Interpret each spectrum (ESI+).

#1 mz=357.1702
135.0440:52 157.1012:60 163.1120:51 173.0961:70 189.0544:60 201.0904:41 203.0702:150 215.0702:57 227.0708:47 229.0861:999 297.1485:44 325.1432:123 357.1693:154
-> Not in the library, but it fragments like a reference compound (C=CC(C)(CC1CC(C)C(=O)O1)c1c(O)c2c(C)cccc2oc1=O) offset by +14.0157 = +CH2. (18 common, 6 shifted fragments) So [M+H]+ of C21H24O5. The scaffold is a hypothesis. tR 12.2 min.
Assigned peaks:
- m/z 135.0440 C8H7O2+
- m/z 157.1012 C12H13+
- m/z 163.1120 C11H15O+
- m/z 173.0961 C12H13O+
- m/z 189.0544 C11H9O3+
- m/z 201.0904 C13H13O2+
- m/z 203.0702 C12H11O3+
- m/z 215.0702 C13H11O3+
- m/z 227.0708 C14H11O3+
- m/z 229.0861 C14H13O3+
- m/z 297.1485 C19H21O3+
- m/z 325.1432 C20H21O4+
- m/z 357.1693 precursor

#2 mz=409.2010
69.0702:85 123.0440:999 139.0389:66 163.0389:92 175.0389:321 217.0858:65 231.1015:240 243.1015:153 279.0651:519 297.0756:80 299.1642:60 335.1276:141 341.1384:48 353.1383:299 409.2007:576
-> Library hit: 3-(2,4-dihydroxyphenyl)-7-hydroxy-6,8-bis(3-methylbut-2-enyl)-2,3-dihydrochromen-4-one; C25H28O5; [M+H]+; CC(C)=CCc1cc2c(c(CC=C(C)C)c1O)OCC(c1ccc(O)cc1O)C2=O. Stereochemistry is not determined. tR 11.1 min.
Assigned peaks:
- m/z 69.0702 C5H9+
- m/z 123.0440 C7H7O2+
- m/z 139.0389 C7H7O3+
- m/z 163.0389 C9H7O3+
- m/z 175.0389 C10H7O3+
- m/z 217.0858 C13H13O3+
- m/z 231.1015 C14H15O3+
- m/z 243.1015 C15H15O3+
- m/z 279.0651 C17H11O4+
- m/z 297.0756 C17H13O5+
- m/z 299.1642 C19H23O3+
- m/z 335.1276 C21H19O4+
- m/z 341.1384 C20H21O5+
- m/z 353.1383 C21H21O5+
- m/z 409.2007 precursor

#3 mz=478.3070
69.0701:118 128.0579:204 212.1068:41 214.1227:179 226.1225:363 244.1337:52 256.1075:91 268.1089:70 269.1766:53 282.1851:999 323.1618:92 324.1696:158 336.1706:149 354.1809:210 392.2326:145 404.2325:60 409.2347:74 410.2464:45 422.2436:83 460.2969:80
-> Ion C29H40N3O3+, likely [M+H]+ of C29H39N3O3; structure open. (p = 0.98). tR 13.1 min.
Possible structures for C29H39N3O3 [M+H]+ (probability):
- 0.07 C=CC(C)(C)c1[nH]c2c(CC=C(C)C)c(CC=C(C)C)ccc2c1C(O)C1NC(=O)C(C)NC1=O
- 0.04 29-hydroxyechinulin, C=CC(C)(C)c1[nH]c2c(CC=C(C)CO)cc(CC=C(C)C)cc2c1CC1NC(=O)C(C)NC1=O
- 0.89 something else
Assigned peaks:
- m/z 69.0701 C5H9+
- m/z 212.1068 C14H14NO+
- m/z 214.1227 C14H16NO+
- m/z 226.1225 C15H16NO+
- m/z 244.1337 C15H18NO2+
- m/z 256.1075 C14H14N3O2+
- m/z 282.1851 C19H24NO+
- m/z 324.1696 C19H22N3O2+
- m/z 336.1706 C20H22N3O2+
- m/z 354.1809 C20H24N3O3+
- m/z 392.2326 C24H30N3O2+
- m/z 404.2325 C25H30N3O2+
- m/z 422.2436 C25H32N3O3+
- m/z 460.2969 C29H38N3O2+

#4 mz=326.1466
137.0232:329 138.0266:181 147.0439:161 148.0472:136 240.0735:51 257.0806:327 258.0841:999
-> Not annotated. tR 12.7 min.

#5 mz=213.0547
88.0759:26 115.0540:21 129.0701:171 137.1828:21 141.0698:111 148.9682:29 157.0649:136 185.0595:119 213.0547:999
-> Composition C13H9O3+; not identified further. (p = 1.00). tR 11.3 min.
Possible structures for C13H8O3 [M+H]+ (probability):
- 0.17 pyrano[2,3-g][1]benzoxepin-2-one, O=c1ccc2ccc3c(c2o1)C=CC=CO3
- 0.83 something else
Assigned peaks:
- m/z 115.0540 C9H7+
- m/z 129.0701 C10H9+
- m/z 141.0698 C11H9+
- m/z 157.0649 C11H9O+
- m/z 185.0595 C12H9O2+
- m/z 213.0547 precursor

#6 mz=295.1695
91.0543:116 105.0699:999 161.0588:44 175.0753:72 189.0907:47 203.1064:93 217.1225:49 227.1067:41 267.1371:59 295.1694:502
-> Composition C20H23O2+; not identified further. (p = 1.00). tR 11.3 min.
Assigned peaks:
- m/z 91.0543 C7H7+
- m/z 105.0699 C8H9+
- m/z 161.0588 C10H9O2+
- m/z 175.0753 C11H11O2+
- m/z 189.0907 C12H13O2+
- m/z 203.1064 C13H15O2+
- m/z 217.1225 C14H17O2+
- m/z 227.1067 C15H15O2+
- m/z 267.1371 C18H19O2+
- m/z 295.1694 precursor

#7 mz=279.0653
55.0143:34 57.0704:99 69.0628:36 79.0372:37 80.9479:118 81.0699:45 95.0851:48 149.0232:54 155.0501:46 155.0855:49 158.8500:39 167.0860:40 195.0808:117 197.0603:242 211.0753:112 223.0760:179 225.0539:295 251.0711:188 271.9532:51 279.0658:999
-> Tentative composition C17H11O4+. (p = 0.84). tR 11.2 min.
Assigned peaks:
- m/z 149.0232 C8H5O3+
- m/z 155.0501 C11H7O+
- m/z 195.0808 C14H11O+
- m/z 197.0603 C13H9O2+
- m/z 223.0760 C15H11O2+
- m/z 225.0539 C14H9O3+
- m/z 251.0711 C16H11O3+
- m/z 279.0658 precursor

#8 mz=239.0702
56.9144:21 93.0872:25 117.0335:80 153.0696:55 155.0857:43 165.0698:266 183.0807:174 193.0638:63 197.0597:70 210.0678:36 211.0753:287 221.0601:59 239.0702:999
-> Composition C15H11O3+; not identified further. (p = 1.00). tR 12.7 min.
Assigned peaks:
- m/z 117.0335 C8H5O+
- m/z 153.0696 C12H9+
- m/z 155.0857 C12H11+
- m/z 165.0698 C13H9+
- m/z 183.0807 C13H11O+
- m/z 193.0638 C14H9O+
- m/z 197.0597 C13H9O2+
- m/z 210.0678 C14H10O2+•
- m/z 211.0753 C14H11O2+
- m/z 221.0601 C15H9O2+
- m/z 239.0702 precursor

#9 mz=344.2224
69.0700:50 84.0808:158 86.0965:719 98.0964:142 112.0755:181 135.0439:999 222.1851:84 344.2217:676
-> [M+H]+, C21H29NO3, O=C(CCCCCCC=Cc1ccc2c(c1)OCO2)N1CCCCC1, Piperolein B [level 2]. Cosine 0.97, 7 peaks. tR 13.1 min.
Assigned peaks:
- m/z 69.0700 C5H9+
- m/z 84.0808 C5H10N+ tetrahydropyridinium (piperidine type)
- m/z 86.0965 C5H12N+
- m/z 98.0964 C6H12N+
- m/z 112.0755 C6H10NO+
- m/z 135.0439 C8H7O2+
- m/z 222.1851 C14H24NO+
- m/z 344.2217 precursor

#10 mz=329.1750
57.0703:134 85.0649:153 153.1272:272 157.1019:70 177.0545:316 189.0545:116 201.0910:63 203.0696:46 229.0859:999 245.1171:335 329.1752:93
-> Composition C20H25O4+; not identified further. (p = 1.00). tR 12.5 min.
Assigned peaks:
- m/z 57.0703 C4H9+
- m/z 85.0649 C5H9O+
- m/z 153.1272 C10H17O+
- m/z 157.1019 C12H13+
- m/z 177.0545 C10H9O3+
- m/z 189.0545 C11H9O3+
- m/z 201.0910 C13H13O2+
- m/z 203.0696 C12H11O3+
- m/z 229.0859 C14H13O3+
- m/z 245.1171 C15H17O3+
- m/z 329.1752 precursor

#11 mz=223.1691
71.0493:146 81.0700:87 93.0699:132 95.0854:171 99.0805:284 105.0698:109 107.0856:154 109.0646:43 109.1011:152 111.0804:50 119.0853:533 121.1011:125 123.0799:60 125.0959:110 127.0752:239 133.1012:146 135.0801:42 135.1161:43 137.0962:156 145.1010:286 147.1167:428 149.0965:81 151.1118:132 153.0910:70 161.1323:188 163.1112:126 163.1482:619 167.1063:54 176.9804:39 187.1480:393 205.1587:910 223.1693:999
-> Composition C14H23O2+; not identified further. (p = 1.00). tR 12.6 min.
Assigned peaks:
- m/z 71.0493 C4H7O+
- m/z 81.0700 C6H9+
- m/z 93.0699 C7H9+
- m/z 95.0854 C7H11+
- m/z 99.0805 C6H11O+
- m/z 105.0698 C8H9+
- m/z 107.0856 C8H11+
- m/z 109.0646 C7H9O+
- m/z 109.1011 C8H13+
- m/z 111.0804 C7H11O+
- m/z 119.0853 C9H11+
- m/z 121.1011 C9H13+
- m/z 123.0799 C8H11O+
- m/z 125.0959 C8H13O+
- m/z 127.0752 C7H11O2+
- m/z 133.1012 C10H13+
- m/z 135.0801 C9H11O+
- m/z 135.1161 C10H15+
- m/z 137.0962 C9H13O+
- m/z 145.1010 C11H13+
- m/z 147.1167 C11H15+
- m/z 149.0965 C10H13O+
- m/z 151.1118 C10H15O+
- m/z 153.0910 C9H13O2+
- m/z 161.1323 C12H17+
- m/z 163.1112 C11H15O+
- m/z 163.1482 C12H19+
- m/z 167.1063 C10H15O2+
- m/z 187.1480 C14H19+
- m/z 205.1587 C14H21O+
- m/z 223.1693 precursor

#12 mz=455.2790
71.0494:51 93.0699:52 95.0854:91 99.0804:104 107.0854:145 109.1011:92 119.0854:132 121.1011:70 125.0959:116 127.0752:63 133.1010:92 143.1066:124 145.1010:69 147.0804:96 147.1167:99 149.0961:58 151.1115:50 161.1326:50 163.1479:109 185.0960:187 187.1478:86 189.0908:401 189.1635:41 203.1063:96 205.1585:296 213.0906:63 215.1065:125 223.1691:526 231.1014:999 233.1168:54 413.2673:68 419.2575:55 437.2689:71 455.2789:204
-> Composition C28H39O5+; not identified further. (p = 1.00). tR 12.5 min.
Assigned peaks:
- m/z 71.0494 C4H7O+
- m/z 93.0699 C7H9+
- m/z 95.0854 C7H11+
- m/z 99.0804 C6H11O+
- m/z 107.0854 C8H11+
- m/z 109.1011 C8H13+
- m/z 119.0854 C9H11+
- m/z 121.1011 C9H13+
- m/z 125.0959 C8H13O+
- m/z 127.0752 C7H11O2+
- m/z 133.1010 C10H13+
- m/z 143.1066 C8H15O2+
- m/z 145.1010 C11H13+
- m/z 147.0804 C10H11O+
- m/z 147.1167 C11H15+
- m/z 149.0961 C10H13O+
- m/z 151.1115 C10H15O+
- m/z 161.1326 C12H17+
- m/z 163.1479 C12H19+
- m/z 185.0960 C13H13O+
- m/z 187.1478 C14H19+
- m/z 189.0908 C12H13O2+
- m/z 189.1635 C14H21+
- m/z 203.1063 C13H15O2+
- m/z 205.1585 C14H21O+
- m/z 213.0906 C14H13O2+
- m/z 215.1065 C14H15O2+
- m/z 223.1691 C14H23O2+
- m/z 231.1014 C14H15O3+
- m/z 233.1168 C14H17O3+
- m/z 413.2673 C26H37O4+
- m/z 419.2575 C28H35O3+
- m/z 437.2689 C28H37O4+
- m/z 455.2789 precursor

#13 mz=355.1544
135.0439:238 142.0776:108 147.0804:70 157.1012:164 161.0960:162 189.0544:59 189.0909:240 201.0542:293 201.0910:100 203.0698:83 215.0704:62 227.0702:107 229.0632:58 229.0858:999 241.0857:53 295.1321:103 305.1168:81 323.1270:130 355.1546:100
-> Composition C21H23O5+; not identified further. Class: Coumarins and derivatives. (p = 0.95). tR 12.7 min.
Assigned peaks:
- m/z 135.0439 C8H7O2+
- m/z 142.0776 C11H10+•
- m/z 147.0804 C10H11O+
- m/z 157.1012 C12H13+
- m/z 161.0960 C11H13O+
- m/z 189.0544 C11H9O3+
- m/z 189.0909 C12H13O2+
- m/z 201.0542 C12H9O3+
- m/z 201.0910 C13H13O2+
- m/z 203.0698 C12H11O3+
- m/z 215.0704 C13H11O3+
- m/z 227.0702 C14H11O3+
- m/z 229.0858 C14H13O3+
- m/z 241.0857 C15H13O3+
- m/z 295.1321 C19H19O3+
- m/z 305.1168 C20H17O3+
- m/z 323.1270 C20H19O4+
- m/z 355.1546 precursor

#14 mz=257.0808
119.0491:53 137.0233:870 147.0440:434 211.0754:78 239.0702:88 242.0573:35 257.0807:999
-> Putatively isoliquiritigenin (C15H12O4, [M+H]+): O=C(C=Cc1ccc(O)cc1)c1ccc(O)cc1O Could also be Liquiritigenin (O=C1CC(c2ccc(O)cc2)Oc2cc(O)ccc21). tR 12.7 min.
Assigned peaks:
- m/z 119.0491 C8H7O+
- m/z 137.0233 C7H5O3+
- m/z 147.0440 C9H7O2+
- m/z 211.0754 C14H11O2+
- m/z 239.0702 C15H11O3+
- m/z 257.0807 precursor

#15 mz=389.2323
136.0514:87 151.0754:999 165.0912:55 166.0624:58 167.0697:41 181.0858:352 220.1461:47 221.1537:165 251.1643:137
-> Composition C23H33O5+; not identified further. (p = 0.99). tR 13.1 min.
Assigned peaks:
- m/z 151.0754 C9H11O2+
- m/z 165.0912 C10H13O2+
- m/z 167.0697 C9H11O3+
- m/z 181.0858 C10H13O3+
- m/z 221.1537 C14H21O2+
- m/z 251.1643 C15H23O3+

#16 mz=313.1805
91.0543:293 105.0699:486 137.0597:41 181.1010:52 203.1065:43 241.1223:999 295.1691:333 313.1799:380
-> Composition C20H25O3+; not identified further. (p = 1.00). tR 11.4 min.
Assigned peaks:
- m/z 91.0543 C7H7+
- m/z 105.0699 C8H9+
- m/z 137.0597 C8H9O2+
- m/z 181.1010 C14H13+
- m/z 203.1065 C13H15O2+
- m/z 241.1223 C16H17O2+
- m/z 295.1691 C20H23O2+
- m/z 313.1799 precursor

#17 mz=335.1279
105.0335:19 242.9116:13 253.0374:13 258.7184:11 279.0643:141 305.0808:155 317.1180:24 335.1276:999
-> Composition C21H19O4+; not identified further. (p = 0.99). tR 11.1 min.
Assigned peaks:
- m/z 105.0335 C7H5O+
- m/z 279.0643 C17H11O4+
- m/z 305.0808 C19H13O4+
- m/z 317.1180 C21H17O3+
- m/z 335.1276 precursor

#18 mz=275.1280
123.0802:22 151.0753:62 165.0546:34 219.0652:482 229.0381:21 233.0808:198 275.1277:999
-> Composition C16H19O4+; not identified further. (p = 1.00). tR 11.0 min.
Assigned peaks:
- m/z 123.0802 C8H11O+
- m/z 151.0753 C9H11O2+
- m/z 165.0546 C9H9O3+
- m/z 219.0652 C12H11O4+
- m/z 233.0808 C13H13O4+
- m/z 275.1277 precursor

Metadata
Acquired on: Q Exactive
Preparation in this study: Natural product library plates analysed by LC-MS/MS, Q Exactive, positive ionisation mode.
This injection: material: natural product library plate; method: Q Exactive, positive mode
Project: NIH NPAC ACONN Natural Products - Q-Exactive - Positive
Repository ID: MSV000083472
